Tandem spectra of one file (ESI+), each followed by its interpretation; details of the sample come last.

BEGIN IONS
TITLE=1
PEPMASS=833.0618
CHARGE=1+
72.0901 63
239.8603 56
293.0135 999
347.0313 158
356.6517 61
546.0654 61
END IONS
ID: Not annotated. Retention time: 1.9 min.

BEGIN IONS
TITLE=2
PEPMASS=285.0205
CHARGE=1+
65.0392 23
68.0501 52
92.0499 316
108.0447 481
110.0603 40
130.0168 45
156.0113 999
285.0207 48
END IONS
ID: Putatively Sulfachloropyridazine (C10H9ClN4O2S, [M+H]+): c1cc(S(=O)(=O)Nc2ccc(Cl)nn2)ccc1N. Belongs to Benzenoids / Benzene and substituted derivatives. Retention time: 2.3 min.
Fragment ions: m/z 65.0392 C5H5+; m/z 68.0501 C4H6N+; m/z 92.0499 C6H6N+ from *c1ccc(N)cc1; m/z 108.0447 C6H6NO+; m/z 110.0603 C6H8NO+; m/z 130.0168 C4H5ClN3+ from *Nc1ccc(Cl)nn1; m/z 156.0113 C6H6NO2S+ from *S(=O)(=O)c1ccc(N)cc1; m/z 285.0207 precursor

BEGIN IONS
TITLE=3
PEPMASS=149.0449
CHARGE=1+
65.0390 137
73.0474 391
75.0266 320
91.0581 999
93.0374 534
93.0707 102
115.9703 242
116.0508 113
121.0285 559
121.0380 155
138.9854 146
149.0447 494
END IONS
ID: No confident match or formula. Retention time: 2.4 min.

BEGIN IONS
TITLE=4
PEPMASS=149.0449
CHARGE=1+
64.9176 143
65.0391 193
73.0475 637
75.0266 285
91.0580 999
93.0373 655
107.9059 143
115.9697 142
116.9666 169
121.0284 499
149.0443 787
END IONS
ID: Unknown. Retention time: 2.7 min.

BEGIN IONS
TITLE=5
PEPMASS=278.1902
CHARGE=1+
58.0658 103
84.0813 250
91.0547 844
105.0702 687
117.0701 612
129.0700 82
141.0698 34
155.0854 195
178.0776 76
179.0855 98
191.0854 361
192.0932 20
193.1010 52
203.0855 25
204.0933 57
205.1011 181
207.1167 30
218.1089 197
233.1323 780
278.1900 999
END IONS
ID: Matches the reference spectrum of Amitriptyline. Formula C20H23N, ion [M+H]+, structure CN(C)CCC=C1c2ccccc2CCc2ccccc21. No standard was run, so an isomer is possible. Retention time: 3.5 min.
Fragment ions: m/z 58.0658 C3H8N+ dimethyliminium; m/z 84.0813 C5H10N+; m/z 91.0547 C7H7+ benzyl/tropylium; m/z 105.0702 C8H9+; m/z 117.0701 C9H9+; m/z 129.0700 C10H9+; m/z 141.0698 C11H9+; m/z 155.0854 C12H11+; m/z 179.0855 C14H11+ (C6H13N lost); m/z 191.0854 C15H11+ (C5H13N lost); m/z 193.1010 C15H13+ (C5H11N lost); m/z 205.1011 C16H13+ from *C=C1c2ccccc2CCc2ccccc21; m/z 207.1167 C16H15+ from *C=C1c2ccccc2CCc2ccccc21; m/z 218.1089 C17H14+•; m/z 233.1323 C18H17+ (C2H7N lost); m/z 278.1900 precursor

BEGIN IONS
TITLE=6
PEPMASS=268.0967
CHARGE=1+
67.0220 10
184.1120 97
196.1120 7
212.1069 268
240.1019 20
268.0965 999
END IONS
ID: Composition C16H14NO3+; not identified further. Likely class: Coumarins and derivatives. Retention time: 4.9 min.
Fragment ions: m/z 184.1120 C13H14N+ (C3O3 lost); m/z 212.1069 C14H14NO+ (C2O2 lost); m/z 240.1019 C15H14NO2+ (CO lost); m/z 268.0965 precursor

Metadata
Instrument: Q Exactive HF
Sample: method: C18 LC-MS positive mode, Q Exactive HF, DDA; run type: pooled QC
Project: Botrytis-Bacillus - Interaction
